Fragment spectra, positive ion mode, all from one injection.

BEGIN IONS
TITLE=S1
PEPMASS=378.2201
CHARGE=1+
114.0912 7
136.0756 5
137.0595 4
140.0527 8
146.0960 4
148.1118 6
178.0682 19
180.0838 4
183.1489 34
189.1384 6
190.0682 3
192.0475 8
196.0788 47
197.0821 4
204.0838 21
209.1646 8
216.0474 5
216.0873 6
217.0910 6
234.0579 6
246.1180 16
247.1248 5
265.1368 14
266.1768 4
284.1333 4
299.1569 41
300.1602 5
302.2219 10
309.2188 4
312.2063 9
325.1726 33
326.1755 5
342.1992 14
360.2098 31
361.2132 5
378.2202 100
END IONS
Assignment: Ion C20H32N3O2S+, likely [M+H]+ of C20H31N3O2S; structure open. Estimated probability 0.76. Retention 2.9 min.
Peaks:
- 114.0912 C6H12NO+
- 136.0756 C8H10NO+
- 137.0595 C8H9O2+
- 140.0527 C7H10NS+
- 146.0960 C10H12N+
- 148.1118 C10H14N+
- 178.0682 C10H12NS+
- 180.0838 C10H14NS+ (C10H18N2O2 lost)
- 183.1489 C10H19N2O+ (C10H13NOS lost)
- 189.1384 C12H17N2+ (C8H15NO2S lost)
- 190.0682 C11H12NS+ (C9H20N2O2 lost)
- 192.0475 C10H10NOS+ (C10H22N2O lost)
- 196.0788 C10H14NOS+ (C10H18N2O lost)
- 204.0838 C12H14NS+ (C8H18N2O2 lost)
- 209.1646 C12H21N2O+ (C8H11NOS lost)
- 217.0910 C13H15NS+•
- 234.0579 C12H12NO2S+ (C8H20N2 lost)
- 246.1180 C14H18N2S+•
- 265.1368 C14H21N2OS+ (C6H11NO lost)
- 299.1569 C18H23N2S+ (C2H9NO2 lost)
- 302.2219 C18H28N3O+ (C2H4OS lost)
- 312.2063 C19H26N3O+ (CH6OS lost)
- 325.1726 C20H25N2S+ (2 H2O + NH3 lost)
- 342.1992 C20H28N3S+ (2 H2O lost)
- 360.2098 C20H30N3OS+ (H2O lost)
- 378.2202 C20H32N3O2S+ (precursor)

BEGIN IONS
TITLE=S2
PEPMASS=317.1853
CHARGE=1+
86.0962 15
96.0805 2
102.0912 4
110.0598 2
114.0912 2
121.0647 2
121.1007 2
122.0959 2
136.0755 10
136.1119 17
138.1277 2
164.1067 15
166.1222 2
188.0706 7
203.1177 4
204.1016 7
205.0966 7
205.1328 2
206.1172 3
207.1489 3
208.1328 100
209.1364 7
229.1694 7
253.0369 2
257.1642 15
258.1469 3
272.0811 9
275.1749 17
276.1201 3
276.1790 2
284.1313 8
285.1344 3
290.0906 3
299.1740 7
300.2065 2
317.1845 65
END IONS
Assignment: Ion C18H25N2O3+, likely [M+H]+ of C18H24N2O3; structure open. Estimated probability 0.89. Retention 2.9 min.
Peaks:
- 86.0962 C5H12N+
- 136.0755 C8H10NO+ (C10H15NO2 lost)
- 136.1119 C9H14N+ (C9H11NO3 lost)
- 164.1067 C10H14NO+ (C8H11NO2 lost)
- 188.0706 C11H10NO2+ (C7H15NO lost)
- 204.1016 C12H14NO2+ (C6H11NO lost)
- 205.0966 C11H13N2O2+ (C7H12O lost)
- 208.1328 C12H18NO2+ (C6H7NO lost)
- 229.1694 C15H21N2+ (C3H4O3 lost)
- 257.1642 C16H21N2O+ (C2H4O2 lost)
- 275.1749 C16H23N2O2+ (C2H2O lost)
- 299.1740 C18H23N2O2+ (H2O lost)
- 317.1845 C18H25N2O3+ (precursor)

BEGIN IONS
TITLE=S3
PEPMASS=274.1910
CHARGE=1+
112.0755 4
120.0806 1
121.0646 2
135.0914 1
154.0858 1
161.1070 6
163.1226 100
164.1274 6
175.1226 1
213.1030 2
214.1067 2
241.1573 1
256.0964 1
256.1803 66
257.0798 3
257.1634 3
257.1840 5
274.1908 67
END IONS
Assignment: Ion C16H24N3O+, likely [M+H]+ of C16H23N3O; structure open. Estimated probability 0.89. Retention 2.9 min.
Peaks:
- 161.1070 C10H13N2+ (C6H11NO lost)
- 163.1226 C10H15N2+ (C6H9NO lost)
- 256.1803 C16H22N3+ (H2O lost)
- 274.1908 C16H24N3O+ (precursor)

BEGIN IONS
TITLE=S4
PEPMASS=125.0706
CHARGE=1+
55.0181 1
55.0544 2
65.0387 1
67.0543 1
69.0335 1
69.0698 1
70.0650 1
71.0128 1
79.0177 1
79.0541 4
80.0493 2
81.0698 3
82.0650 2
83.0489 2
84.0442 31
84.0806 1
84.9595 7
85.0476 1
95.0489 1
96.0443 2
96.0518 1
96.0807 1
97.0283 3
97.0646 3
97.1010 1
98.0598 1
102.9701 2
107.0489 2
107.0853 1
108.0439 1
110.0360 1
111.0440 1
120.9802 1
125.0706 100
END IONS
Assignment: Composition C6H9N2O+; not identified further. Estimated probability 1.00. Retention 2.8 min.
Peaks:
- 55.0544 C4H7+ (C2H2N2O lost)
- 69.0335 C4H5O+ (C2H4N2 lost)
- 80.0493 C5H6N+ (CH3NO lost)
- 82.0650 C5H8N+ (HNCO lost)
- 83.0489 C5H7O+ (CH2N2 lost)
- 84.0442 C4H6NO+ (C2H3N lost)
- 96.0443 C5H6NO+ (CH3N lost)
- 125.0706 C6H9N2O+ (precursor)

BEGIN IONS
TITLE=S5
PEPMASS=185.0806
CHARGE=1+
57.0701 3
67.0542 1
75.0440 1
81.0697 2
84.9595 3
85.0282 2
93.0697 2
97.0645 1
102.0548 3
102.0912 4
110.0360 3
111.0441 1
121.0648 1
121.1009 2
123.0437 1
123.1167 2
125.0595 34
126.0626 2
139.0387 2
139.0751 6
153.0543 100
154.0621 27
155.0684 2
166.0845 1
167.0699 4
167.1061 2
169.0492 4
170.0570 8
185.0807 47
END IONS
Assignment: C9H12O4, seen as [M+H]+. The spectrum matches 3,4,5-Trimethoxyphenol, COc1cc(O)cc(OC)c1OC (MSI level 2). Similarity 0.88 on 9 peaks. Retention 2.8 min.
Peaks:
- 75.0440 C3H7O2+ (C6H6O2 lost)
- 111.0441 C6H7O2+ (C3H6O2 lost)
- 123.0437 C7H7O2+ (C2H6O2 lost)
- 125.0595 C7H9O2+ (C2H4O2 lost)
- 139.0387 C7H7O3+ (C2H6O lost)
- 153.0543 C8H9O3+ (CH4O lost)
- 154.0621 C8H10O3+•
- 185.0807 C9H13O4+ (precursor)

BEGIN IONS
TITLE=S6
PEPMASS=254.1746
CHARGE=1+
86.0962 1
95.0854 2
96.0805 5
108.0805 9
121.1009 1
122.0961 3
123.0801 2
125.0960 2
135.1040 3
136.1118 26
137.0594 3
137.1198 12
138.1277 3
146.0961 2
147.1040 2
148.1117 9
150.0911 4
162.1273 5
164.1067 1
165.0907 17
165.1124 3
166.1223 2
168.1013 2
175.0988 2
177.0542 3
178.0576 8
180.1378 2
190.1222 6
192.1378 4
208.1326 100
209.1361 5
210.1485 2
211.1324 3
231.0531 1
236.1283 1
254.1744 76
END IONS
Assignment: Tentative composition C14H24NO3+. Estimated probability 0.86. Retention 2.9 min.
Peaks:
- 96.0805 C6H10N+ (C8H14O3 lost)
- 108.0805 C7H10N+ (C7H14O3 lost)
- 136.1118 C9H14N+ (C5H10O3 lost)
- 148.1117 C10H14N+ (C4H10O3 lost)
- 162.1273 C11H16N+ (C3H8O3 lost)
- 165.0907 C10H13O2+ (C4H11NO lost)
- 190.1222 C12H16NO+ (C2H8O2 lost)
- 192.1378 C12H18NO+ (C2H6O2 lost)
- 208.1326 C12H18NO2+ (C2H6O lost)
- 254.1744 C14H24NO3+ (precursor)

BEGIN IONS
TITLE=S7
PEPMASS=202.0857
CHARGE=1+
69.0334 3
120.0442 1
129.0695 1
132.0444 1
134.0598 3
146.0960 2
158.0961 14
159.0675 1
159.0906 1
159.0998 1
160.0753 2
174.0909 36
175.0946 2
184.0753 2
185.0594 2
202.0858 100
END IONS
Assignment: Composition C12H12NO2+; not identified further. Estimated probability 1.00. Retention 2.7 min.
Peaks:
- 69.0334 C4H5O+ (C8H7NO lost)
- 134.0598 C8H8NO+ (C4H4O lost)
- 146.0960 C10H12N+ (C2O2 lost)
- 158.0961 C11H12N+ (CO2 lost)
- 160.0753 C10H10NO+ (C2H2O lost)
- 174.0909 C11H12NO+ (CO lost)
- 184.0753 C12H10NO+ (H2O lost)
- 185.0594 C12H9O2+ (NH3 lost)
- 202.0858 C12H12NO2+ (precursor)

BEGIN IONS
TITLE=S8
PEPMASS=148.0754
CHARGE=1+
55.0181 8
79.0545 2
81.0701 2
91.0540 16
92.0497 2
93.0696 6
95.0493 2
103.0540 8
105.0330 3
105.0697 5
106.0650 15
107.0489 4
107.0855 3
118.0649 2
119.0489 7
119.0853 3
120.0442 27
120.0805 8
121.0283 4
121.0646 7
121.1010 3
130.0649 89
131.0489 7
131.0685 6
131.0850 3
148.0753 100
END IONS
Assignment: Composition C9H10NO+; not identified further. May be an in-source fragment. Estimated probability 1.00. Retention 2.9 min.
Peaks:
- 55.0181 C3H3O+ (C6H7N lost)
- 91.0540 C7H7+ (C2H3NO lost)
- 93.0696 C7H9+ (C2HNO lost)
- 103.0540 C8H7+ (CH3NO lost)
- 105.0697 C8H9+ (HNCO lost)
- 106.0650 C7H8N+ (C2H2O lost)
- 107.0489 C7H7O+ (C2H3N lost)
- 119.0489 C8H7O+ (CH3N lost)
- 120.0442 C7H6NO+ (C2H4 lost)
- 120.0805 C8H10N+ (CO lost)
- 121.0646 C8H9O+ (HCN lost)
- 130.0649 C9H8N+ (H2O lost)
- 131.0489 C9H7O+ (NH3 lost)
- 148.0753 C9H10NO+ (precursor)

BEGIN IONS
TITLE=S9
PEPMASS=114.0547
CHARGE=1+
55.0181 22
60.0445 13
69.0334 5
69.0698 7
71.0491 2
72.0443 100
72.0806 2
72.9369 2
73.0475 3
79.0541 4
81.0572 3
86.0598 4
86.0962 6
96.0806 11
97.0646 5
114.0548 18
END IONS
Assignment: Composition C5H8NO2+; not identified further. May be an in-source fragment. Estimated probability 1.00. Retention 2.8 min.
Peaks:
- 55.0181 C3H3O+ (C2H5NO lost)
- 60.0445 C2H6NO+ (C3H2O lost)
- 69.0334 C4H5O+ (CH3NO lost)
- 72.0443 C3H6NO+ (C2H2O lost)
- 114.0548 C5H8NO2+ (precursor)

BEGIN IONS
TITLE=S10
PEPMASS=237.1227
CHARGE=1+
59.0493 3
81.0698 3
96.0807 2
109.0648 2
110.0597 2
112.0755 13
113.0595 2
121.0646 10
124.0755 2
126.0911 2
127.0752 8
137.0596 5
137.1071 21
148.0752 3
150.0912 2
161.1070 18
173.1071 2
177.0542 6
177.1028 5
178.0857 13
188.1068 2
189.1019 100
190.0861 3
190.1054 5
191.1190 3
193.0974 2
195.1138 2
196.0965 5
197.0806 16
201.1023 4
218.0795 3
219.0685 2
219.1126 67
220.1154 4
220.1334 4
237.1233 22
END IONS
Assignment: Ion C12H17N2O3+, likely [M+H]+ of C12H16N2O3; structure open. Estimated probability 0.83. Retention 3.0 min.
Peaks:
- 112.0755 C6H10NO+ (C6H7NO2 lost)
- 121.0646 C8H9O+ (C4H8N2O2 lost)
- 127.0752 C7H11O2+ (C5H6N2O lost)
- 137.0596 C8H9O2+ (C4H8N2O lost)
- 137.1071 C8H13N2+ (C4H4O3 lost)
- 161.1070 C10H13N2+ (C2H4O3 lost)
- 177.0542 C10H9O3+ (C2H8N2 lost)
- 177.1028 C10H13N2O+ (C2H4O2 lost)
- 178.0857 C10H12NO2+ (C2H5NO lost)
- 189.1019 C11H13N2O+ (CH4O2 lost)
- 196.0965 C10H14NO3+ (C2H3N lost)
- 201.1023 C12H13N2O+ (2 H2O lost)
- 219.1126 C12H15N2O2+ (H2O lost)
- 237.1233 C12H17N2O3+ (precursor)

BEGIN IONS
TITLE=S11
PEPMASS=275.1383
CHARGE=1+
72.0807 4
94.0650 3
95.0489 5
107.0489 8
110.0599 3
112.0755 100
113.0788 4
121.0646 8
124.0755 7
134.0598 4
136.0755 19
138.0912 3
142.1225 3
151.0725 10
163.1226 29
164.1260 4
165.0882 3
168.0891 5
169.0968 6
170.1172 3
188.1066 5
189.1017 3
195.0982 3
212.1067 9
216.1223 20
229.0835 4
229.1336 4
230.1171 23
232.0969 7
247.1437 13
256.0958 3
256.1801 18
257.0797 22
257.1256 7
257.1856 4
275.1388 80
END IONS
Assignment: Ion C15H19N2O3+, likely [M+H]+ of C15H18N2O3; structure open. Estimated probability 0.81. Retention 3.0 min.
Chance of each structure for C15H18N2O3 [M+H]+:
- N-acetylaminoglutethimide, CCC1(c2ccc(NC(C)=O)cc2)CCC(=O)NC1=O, p=0.14
- other, p=0.86
Peaks:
- 95.0489 C6H7O+ (C9H12N2O2 lost)
- 107.0489 C7H7O+ (C8H12N2O2 lost)
- 112.0755 C6H10NO+ (C9H9NO2 lost)
- 121.0646 C8H9O+ (C7H10N2O2 lost)
- 124.0755 C7H10NO+ (C8H9NO2 lost)
- 134.0598 C8H8NO+ (C7H11NO2 lost)
- 136.0755 C8H10NO+ (C7H9NO2 lost)
- 163.1226 C10H15N2+ (C5H4O3 lost)
- 169.0968 C8H13N2O2+ (C7H6O lost)
- 188.1066 C12H14NO+ (C3H5NO2 lost)
- 212.1067 C14H14NO+ (CH5NO2 lost)
- 229.1336 C14H17N2O+ (CH2O2 lost)
- 230.1171 C14H16NO2+ (CH3NO lost)
- 232.0969 C13H14NO3+ (C2H5N lost)
- 247.1437 C14H19N2O2+ (CO lost)
- 275.1388 C15H19N2O3+ (precursor)

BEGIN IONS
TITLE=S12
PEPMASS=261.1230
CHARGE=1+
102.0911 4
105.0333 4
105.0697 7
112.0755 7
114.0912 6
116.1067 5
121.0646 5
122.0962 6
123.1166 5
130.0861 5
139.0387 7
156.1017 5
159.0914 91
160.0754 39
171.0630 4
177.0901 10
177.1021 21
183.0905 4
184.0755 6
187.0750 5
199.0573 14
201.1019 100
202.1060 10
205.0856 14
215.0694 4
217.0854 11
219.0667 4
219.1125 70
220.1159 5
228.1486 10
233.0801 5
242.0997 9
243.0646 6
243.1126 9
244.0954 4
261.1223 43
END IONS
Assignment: Composition C14H17N2O3+; not identified further. Estimated probability 1.00. Retention 2.9 min.
Peaks:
- 102.0911 C5H12NO+ (C9H5NO2 lost)
- 105.0697 C8H9+ (C6H8N2O3 lost)
- 112.0755 C6H10NO+ (C8H7NO2 lost)
- 114.0912 C6H12NO+ (C8H5NO2 lost)
- 121.0646 C8H9O+ (C6H8N2O2 lost)
- 122.0962 C8H12N+ (C6H5NO3 lost)
- 130.0861 C6H12NO2+ (C8H5NO lost)
- 139.0387 C7H7O3+ (C7H10N2 lost)
- 156.1017 C8H14NO2+ (C6H3NO lost)
- 159.0914 C10H11N2+ (C4H6O3 lost)
- 160.0754 C10H10NO+ (C4H7NO2 lost)
- 177.0901 C11H13O2+ (C3H4N2O lost)
- 177.1021 C10H13N2O+ (C4H4O2 lost)
- 183.0905 C12H11N2+ (C2H6O3 lost)
- 184.0755 C12H10NO+ (C2H7NO2 lost)
- 187.0750 C12H11O2+ (C2H6N2O lost)
- 201.1019 C12H13N2O+ (C2H4O2 lost)
- 205.0856 C12H13O3+ (C2H4N2 lost)
- 215.0694 C13H11O3+ (CH6N2 lost)
- 217.0854 C13H13O3+ (CH4N2 lost)
- 219.1125 C12H15N2O2+ (C2H2O lost)
- 243.1126 C14H15N2O2+ (H2O lost)
- 244.0954 C14H14NO3+ (NH3 lost)
- 261.1223 C14H17N2O3+ (precursor)

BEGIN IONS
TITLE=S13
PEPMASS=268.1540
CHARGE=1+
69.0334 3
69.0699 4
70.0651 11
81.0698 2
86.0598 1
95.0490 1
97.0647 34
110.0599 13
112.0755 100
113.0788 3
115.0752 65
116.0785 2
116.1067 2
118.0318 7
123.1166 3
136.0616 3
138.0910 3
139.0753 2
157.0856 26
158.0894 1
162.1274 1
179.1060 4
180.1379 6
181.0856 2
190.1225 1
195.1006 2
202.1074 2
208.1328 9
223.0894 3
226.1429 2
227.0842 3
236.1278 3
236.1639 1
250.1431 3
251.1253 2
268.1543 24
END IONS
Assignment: Composition C14H22NO4+; not identified further. Estimated probability 0.94. Retention 3.0 min.
Peaks:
- 70.0651 C4H8N+ (C10H14O4 lost)
- 97.0647 C6H9O+ (C8H13NO3 lost)
- 110.0599 C6H8NO+ (C8H14O3 lost)
- 112.0755 C6H10NO+ (C8H12O3 lost)
- 115.0752 C6H11O2+ (C8H11NO2 lost)
- 157.0856 C8H13O3+ (C6H9NO lost)
- 179.1060 C11H15O2+ (C3H7NO2 lost)
- 180.1379 C11H18NO+ (C3H4O3 lost)
- 208.1328 C12H18NO2+ (C2H4O2 lost)
- 268.1543 C14H22NO4+ (precursor)

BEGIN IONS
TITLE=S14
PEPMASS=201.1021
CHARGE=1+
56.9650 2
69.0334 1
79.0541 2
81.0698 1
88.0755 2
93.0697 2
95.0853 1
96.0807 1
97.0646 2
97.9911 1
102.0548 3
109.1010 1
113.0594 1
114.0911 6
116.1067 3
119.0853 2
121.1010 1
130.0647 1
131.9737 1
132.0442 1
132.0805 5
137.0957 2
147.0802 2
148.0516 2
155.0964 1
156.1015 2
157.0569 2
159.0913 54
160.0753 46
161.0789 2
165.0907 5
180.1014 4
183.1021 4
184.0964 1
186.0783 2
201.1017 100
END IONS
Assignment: Composition C12H13N2O+; not identified further. Estimated probability 0.99. Retention 2.6 min.
Peaks:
- 79.0541 C6H7+ (C6H6N2O lost)
- 132.0805 C9H10N+ (C3H3NO lost)
- 159.0913 C10H11N2+ (C2H2O lost)
- 160.0753 C10H10NO+ (C2H3N lost)
- 201.1017 C12H13N2O+ (precursor)

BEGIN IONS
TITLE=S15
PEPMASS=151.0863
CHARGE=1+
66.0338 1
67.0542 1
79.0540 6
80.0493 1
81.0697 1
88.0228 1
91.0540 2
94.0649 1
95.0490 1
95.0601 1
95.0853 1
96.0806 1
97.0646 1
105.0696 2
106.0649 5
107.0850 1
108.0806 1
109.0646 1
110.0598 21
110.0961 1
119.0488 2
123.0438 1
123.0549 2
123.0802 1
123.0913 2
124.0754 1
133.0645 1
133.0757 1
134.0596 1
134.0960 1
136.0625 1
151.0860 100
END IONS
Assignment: Composition C8H11N2O+; not identified further. Estimated probability 1.00. Retention 2.8 min.
Peaks:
- 66.0338 C4H4N+ (C4H7NO lost)
- 79.0540 C6H7+ (C2H4N2O lost)
- 81.0697 C6H9+ (C2H2N2O lost)
- 91.0540 C7H7+ (CH4N2O lost)
- 94.0649 C6H8N+ (C2H3NO lost)
- 95.0490 C6H7O+ (C2H4N2 lost)
- 95.0601 C5H7N2+ (C3H4O lost)
- 96.0806 C6H10N+ (C2HNO lost)
- 106.0649 C7H8N+ (CH3NO lost)
- 110.0598 C6H8NO+ (C2H3N lost)
- 123.0549 C6H7N2O+ (C2H4 lost)
- 123.0913 C7H11N2+ (CO lost)
- 134.0596 C8H8NO+ (NH3 lost)
- 151.0860 C8H11N2O+ (precursor)

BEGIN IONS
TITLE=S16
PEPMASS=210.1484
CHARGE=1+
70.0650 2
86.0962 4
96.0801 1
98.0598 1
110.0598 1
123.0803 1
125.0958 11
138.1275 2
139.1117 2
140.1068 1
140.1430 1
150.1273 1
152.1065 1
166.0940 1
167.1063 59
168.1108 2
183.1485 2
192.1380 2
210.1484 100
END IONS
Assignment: Composition C12H20NO2+; not identified further. Estimated probability 0.99. Retention 2.7 min.
Peaks:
- 70.0650 C4H8N+ (C8H12O2 lost)
- 86.0962 C5H12N+ (C7H8O2 lost)
- 125.0958 C8H13O+ (C4H7NO lost)
- 167.1063 C10H15O2+ (C2H5N lost)
- 210.1484 C12H20NO2+ (precursor)

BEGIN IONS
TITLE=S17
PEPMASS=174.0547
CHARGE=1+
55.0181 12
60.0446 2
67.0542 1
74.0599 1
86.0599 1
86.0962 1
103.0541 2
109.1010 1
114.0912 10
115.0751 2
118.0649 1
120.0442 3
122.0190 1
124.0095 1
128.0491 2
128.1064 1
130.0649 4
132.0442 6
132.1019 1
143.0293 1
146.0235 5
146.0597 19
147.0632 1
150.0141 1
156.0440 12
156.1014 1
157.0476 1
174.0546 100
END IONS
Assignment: Composition C10H8NO2+; not identified further. Estimated probability 0.99. Retention 2.9 min.
Peaks:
- 55.0181 C3H3O+ (C7H5NO lost)
- 103.0541 C8H7+ (C2HNO2 lost)
- 118.0649 C8H8N+ (C2O2 lost)
- 120.0442 C7H6NO+ (C3H2O lost)
- 128.0491 C9H6N+ (CH2O2 lost)
- 130.0649 C9H8N+ (CO2 lost)
- 132.0442 C8H6NO+ (C2H2O lost)
- 146.0597 C9H8NO+ (CO lost)
- 156.0440 C10H6NO+ (H2O lost)
- 174.0546 C10H8NO2+ (precursor)

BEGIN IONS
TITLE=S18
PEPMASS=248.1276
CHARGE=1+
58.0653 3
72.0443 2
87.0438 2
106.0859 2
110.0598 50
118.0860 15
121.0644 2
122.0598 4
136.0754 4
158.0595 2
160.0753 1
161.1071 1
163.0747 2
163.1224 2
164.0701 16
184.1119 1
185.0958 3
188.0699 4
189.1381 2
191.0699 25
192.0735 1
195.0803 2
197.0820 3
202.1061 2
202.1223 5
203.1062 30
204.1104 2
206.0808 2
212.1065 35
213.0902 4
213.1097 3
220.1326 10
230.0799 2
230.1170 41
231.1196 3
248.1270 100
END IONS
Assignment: Ion C14H18NO3+, likely [M+H]+ of C14H17NO3; structure open. Estimated probability 0.72. Retention 2.7 min.
Peaks:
- 58.0653 C3H8N+ (C11H10O3 lost)
- 106.0859 C4H12NO2+ (C10H6O lost)
- 110.0598 C6H8NO+ (C8H10O2 lost)
- 118.0860 C5H12NO2+ (C9H6O lost)
- 122.0598 C7H8NO+ (C7H10O2 lost)
- 136.0754 C8H10NO+ (C6H8O2 lost)
- 158.0595 C10H8NO+ (C4H10O2 lost)
- 163.0747 C10H11O2+ (C4H7NO lost)
- 164.0701 C9H10NO2+ (C5H8O lost)
- 185.0958 C13H13O+ (CH5NO2 lost)
- 188.0699 C11H10NO2+ (C3H8O lost)
- 191.0699 C11H11O3+ (C3H7N lost)
- 202.1223 C13H16NO+ (CH2O2 lost)
- 203.1062 C13H15O2+ (CH3NO lost)
- 212.1065 C14H14NO+ (2 H2O lost)
- 213.0902 C14H13O2+ (H2O + NH3 lost)
- 220.1326 C13H18NO2+ (CO lost)
- 230.1170 C14H16NO2+ (H2O lost)
- 248.1270 C14H18NO3+ (precursor)

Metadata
Sample origin: Alternaria
Mass spectrometer: Q Exactive
Method: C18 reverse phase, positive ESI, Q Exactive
Extract: ethyl acetate
Time: 3 weeks
Material: fungal culture extract
Project: Chemical and Genetic Fungal Diversity
